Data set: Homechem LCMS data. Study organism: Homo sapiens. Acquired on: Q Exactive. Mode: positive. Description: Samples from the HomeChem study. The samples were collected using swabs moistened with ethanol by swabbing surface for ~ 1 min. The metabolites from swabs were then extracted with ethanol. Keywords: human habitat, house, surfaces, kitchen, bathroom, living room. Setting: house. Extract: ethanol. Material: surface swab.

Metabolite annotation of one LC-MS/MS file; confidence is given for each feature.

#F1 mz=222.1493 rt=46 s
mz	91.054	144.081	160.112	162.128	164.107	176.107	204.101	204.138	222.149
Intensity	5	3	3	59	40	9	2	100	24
assignment	C7H7+	-	-	C11H16N+	C10H14NO+	C11H14NO+	-	C13H18NO+	C13H20NO2+ precursor
Best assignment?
Ion formula C13H20NO2+; adduct and structure open. (p = 1.00)

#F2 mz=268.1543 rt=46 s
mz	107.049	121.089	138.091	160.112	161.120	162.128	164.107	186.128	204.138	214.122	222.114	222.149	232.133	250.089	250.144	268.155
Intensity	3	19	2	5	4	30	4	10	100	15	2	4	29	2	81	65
assignment	-	-	-	C11H14N+	-	C11H16N+	-	C13H16N+	C13H18NO+	C14H16NO+	-	C13H20NO2+	C14H18NO2+	-	C14H20NO3+	C14H22NO4+ precursor
Annotation?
C14H22NO4+; most likely C14H21NO4 as [M+H]+. No structure assigned. (p = 0.86)

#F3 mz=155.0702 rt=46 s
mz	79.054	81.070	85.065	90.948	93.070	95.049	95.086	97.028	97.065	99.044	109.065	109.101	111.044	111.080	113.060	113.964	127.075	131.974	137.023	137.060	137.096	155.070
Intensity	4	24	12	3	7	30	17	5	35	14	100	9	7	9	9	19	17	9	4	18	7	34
assignment	C6H7+	C6H9+	C5H9O+	-	C7H9+	C6H7O+	-	C5H5O2+	C6H9O+	C5H7O2+	C7H9O+	-	C6H7O2+	C7H11O+	C6H9O2+	-	C7H11O2+	-	-	C8H9O2+	-	C8H11O3+ precursor
Identity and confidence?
Level 3: related to the [M+H]+ ion of 2-(hydroxymethyl)benzoic acid, O=C(O)c1ccccc1CO, with +H2 (+2.0157 Da). So [M+H]+ of C8H10O3. The scaffold is a hypothesis.

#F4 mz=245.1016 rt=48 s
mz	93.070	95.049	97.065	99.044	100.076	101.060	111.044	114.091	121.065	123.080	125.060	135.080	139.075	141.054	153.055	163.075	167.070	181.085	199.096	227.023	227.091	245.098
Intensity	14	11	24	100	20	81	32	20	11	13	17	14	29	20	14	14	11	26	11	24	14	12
assignment	C7H9+	C6H7O+	C6H9O+	C5H7O2+	-	C5H9O2+	C6H7O2+	-	C8H9O+	-	C7H9O2+	C9H11O+	C8H11O2+	C7H9O3+	C8H9O3+	C10H11O2+	C9H11O3+	C10H13O3+	C10H15O4+	-	C11H15O5+	-
Identity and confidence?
C11H17O6+; most likely C11H16O6 as [M+H]+. No structure assigned. (p = 0.85)

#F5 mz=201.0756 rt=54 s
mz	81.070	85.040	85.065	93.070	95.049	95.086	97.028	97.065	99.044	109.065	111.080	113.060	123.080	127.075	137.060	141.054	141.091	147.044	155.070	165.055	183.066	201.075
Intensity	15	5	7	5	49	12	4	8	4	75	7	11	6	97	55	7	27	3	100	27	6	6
assignment	C6H9+	-	C5H9O+	C7H9+	C6H7O+	C7H11+	C5H5O2+	C6H9O+	C5H7O2+	C7H9O+	C7H11O+	C6H9O2+	-	C7H11O2+	C8H9O2+	C7H9O3+	-	-	C8H11O3+	C9H9O3+	C9H11O4+	C9H13O5+ precursor
Identity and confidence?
Ion formula C9H13O5+; adduct and structure open. (p = 0.98)
